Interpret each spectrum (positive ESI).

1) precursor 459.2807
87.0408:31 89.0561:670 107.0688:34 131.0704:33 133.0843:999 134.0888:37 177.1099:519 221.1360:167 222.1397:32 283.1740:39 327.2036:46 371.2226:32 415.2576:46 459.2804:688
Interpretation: Fragment formulas: 221.1360 C10H21O5+, 177.1099 C8H17O4+, 133.0843 C6H13O3+. The ion is C20H43O11+. Class: Organooxygen compounds. Retention time: 2.5 min.

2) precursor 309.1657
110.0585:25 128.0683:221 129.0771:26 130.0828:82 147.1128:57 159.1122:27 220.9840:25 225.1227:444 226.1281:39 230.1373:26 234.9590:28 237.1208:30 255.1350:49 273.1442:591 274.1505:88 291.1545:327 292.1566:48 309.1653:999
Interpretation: Level 3: C12H24N2O7 | [M+H]+ | fructosyl-lysine or isomer | O=C(CNCCCCC(N)C(=O)O)C(O)C(O)C(O)CO. Class: Organic acids and derivatives / Carboxylic acids and derivatives. Retention time: 0.2 min.

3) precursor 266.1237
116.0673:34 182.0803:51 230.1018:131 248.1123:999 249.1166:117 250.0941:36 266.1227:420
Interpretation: Ion C10H20NO7+, likely [M+H]+ of C10H19NO7; structure open. Class: Carboxylic acids and derivatives. Retention time: 0.2 min.
Ranked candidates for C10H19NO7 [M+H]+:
- 1-[(3-carboxypropyl)amino]-1-deoxy-fructofuranose, O=C(O)CCCNCC1(O)OC(CO)C(O)C1O, p=0.30
- O=C(O)CCCNCC1(O)OCC(O)C(O)C1O, p=0.09
- O=C(O)CCCNC1C(O)OC(CO)C(O)C1O, p=0.06
- O=C(O)CCCNCC(=O)C(O)C(O)C(O)CO, p=0.04
- O=C(O)CCCNCC1OC(O)(CO)C(O)C1O, p=0.03
- not listed, p=0.48

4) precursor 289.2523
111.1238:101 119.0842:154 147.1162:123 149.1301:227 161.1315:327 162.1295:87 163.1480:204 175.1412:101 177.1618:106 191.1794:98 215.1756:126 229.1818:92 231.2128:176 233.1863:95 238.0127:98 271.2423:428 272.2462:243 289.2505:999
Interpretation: Assigned ions: 271.2423 C20H31+, 163.1480 C12H19+, 161.1315 C12H17+, 149.1301 C11H17+. The ion is C20H33O+. Retention time: 4.5 min.

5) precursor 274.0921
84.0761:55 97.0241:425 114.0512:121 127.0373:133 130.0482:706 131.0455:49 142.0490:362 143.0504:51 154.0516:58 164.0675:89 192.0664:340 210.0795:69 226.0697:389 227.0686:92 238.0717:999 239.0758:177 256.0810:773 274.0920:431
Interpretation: Fragments: 256.0810 C11H14NO6+, 238.0717 C11H12NO5+, 226.0697 C10H12NO5+, 130.0482 C5H8NO3+. The ion is C11H16NO7+. Retention time: 0.3 min.
Ranked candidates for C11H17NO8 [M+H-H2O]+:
- N-Fructosyl pyroglutamate, O=C(O)C1CCC(=O)N1CC1(O)OC(CO)C(O)C1O, p=0.12
- O=C(O)C1CCC(=O)N1CC1(O)OCC(O)C(O)C1O, p=0.07
- O=C(CN1C(=O)CCC1C(=O)O)C(O)C(O)C(O)CO, p=0.04
- not listed, p=0.77

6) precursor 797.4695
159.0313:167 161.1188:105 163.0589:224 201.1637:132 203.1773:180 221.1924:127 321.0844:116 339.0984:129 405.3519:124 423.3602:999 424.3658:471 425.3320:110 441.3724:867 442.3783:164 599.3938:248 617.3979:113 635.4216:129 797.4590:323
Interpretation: Ion C42H69O14+, likely [M+H]+ of C42H68O14; structure open. Retention time: 3.7 min.
Ranked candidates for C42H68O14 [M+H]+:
- Soyasaponin III, CC1(C)CC(O)C2(C)CCC3(C)C(=CCC4C5(C)CCC(OC6OC(C(=O)O)C(O)C(O)C6OC6OC(CO)C(O)C(O)C6O)C(C)(CO)C5CCC43C)C2C1, p=0.45
- CC1(C)CC2C3=CCC4C5(C)CCC(OC6OC(C(=O)O)C(O)C(O)C6OC6OC(CO)C(O)C(O)C6O)C(C)(CO)C5CCC4(C)C3(C)CCC2(C)CC1O, p=0.13
- CC1(C)CCC2(CO)C(O)CC3(C)C(=CCC4C5(C)CCC(OC6OC(C(=O)O)C(O)C(OC7OC(CO)C(O)C(O)C7O)C6O)C(C)(C)C5CCC43C)C2C1, p=0.03
- not listed, p=0.39

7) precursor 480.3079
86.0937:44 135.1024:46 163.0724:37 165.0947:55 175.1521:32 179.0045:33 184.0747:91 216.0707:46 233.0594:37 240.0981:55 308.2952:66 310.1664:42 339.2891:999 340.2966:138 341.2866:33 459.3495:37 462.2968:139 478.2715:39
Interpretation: The ion is C23H47NO7P+. Class: Glycerophospholipids. Retention time: 4.5 min.

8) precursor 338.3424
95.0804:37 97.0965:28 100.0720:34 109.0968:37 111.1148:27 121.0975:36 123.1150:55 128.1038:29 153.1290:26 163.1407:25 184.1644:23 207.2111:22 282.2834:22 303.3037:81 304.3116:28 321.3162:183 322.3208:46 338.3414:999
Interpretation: Fragment formulas: 321.3162 C22H41O+, 303.3037 C22H39+, 207.2111 C15H27+, 123.1150 C9H15+, 111.1148 C8H15+. The ion is C22H44NO+. Class: Fatty Acyls. Retention time: 5.9 min.

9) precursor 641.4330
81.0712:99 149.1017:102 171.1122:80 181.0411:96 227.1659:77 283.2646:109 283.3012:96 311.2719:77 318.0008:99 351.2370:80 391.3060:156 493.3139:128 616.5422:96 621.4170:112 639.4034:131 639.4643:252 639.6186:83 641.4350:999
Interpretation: Unassigned. Retention time: 5.5 min.

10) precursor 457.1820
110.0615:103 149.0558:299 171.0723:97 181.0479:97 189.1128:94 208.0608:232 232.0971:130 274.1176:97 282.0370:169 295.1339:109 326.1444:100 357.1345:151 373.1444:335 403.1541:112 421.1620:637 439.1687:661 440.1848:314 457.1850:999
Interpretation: Ion C19H22FN10O3+; neutral C19H21FN10O3, RDBE 14; structure open. Retention time: 2.1 min.

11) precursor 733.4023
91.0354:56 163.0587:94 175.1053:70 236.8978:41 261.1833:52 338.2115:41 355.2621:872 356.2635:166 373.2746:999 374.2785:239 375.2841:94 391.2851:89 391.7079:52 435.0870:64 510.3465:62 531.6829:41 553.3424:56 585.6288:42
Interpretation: Ion C36H61O15+, likely [M+H]+ of C36H60O15; structure open. Class: Steroids and steroid derivatives. Retention time: 3.3 min.
Ranked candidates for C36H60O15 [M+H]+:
- CC(CCC(=O)O)C1CCC2C3C(O)CC4CC(OC5OC(CO)C(OC6OC(CO)C(O)C(O)C6O)C(O)C5O)CCC4(C)C3CC(O)C12C (in silico), p=0.16
- CC(CCC(=O)O)C1CCC2C3C(OC4OC(CO)C(O)C(O)C4O)CC4CC(O)CCC4(C)C3CC(OC3OC(CO)C(O)C(O)C3O)C12C, p=0.07
- CC(CCC(=O)O)C1CCC2C3C(O)CC4CC(OC5OC(CO)C(O)C(OC6OC(CO)C(O)C(O)C6O)C5O)CCC4(C)C3CC(O)C12C (in silico), p=0.05
- not listed, p=0.72

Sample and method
Sample origin: Homo sapiens
MS platform: maXis
Clinical group: healthy
Material: feces
Project: DrugMetabolism
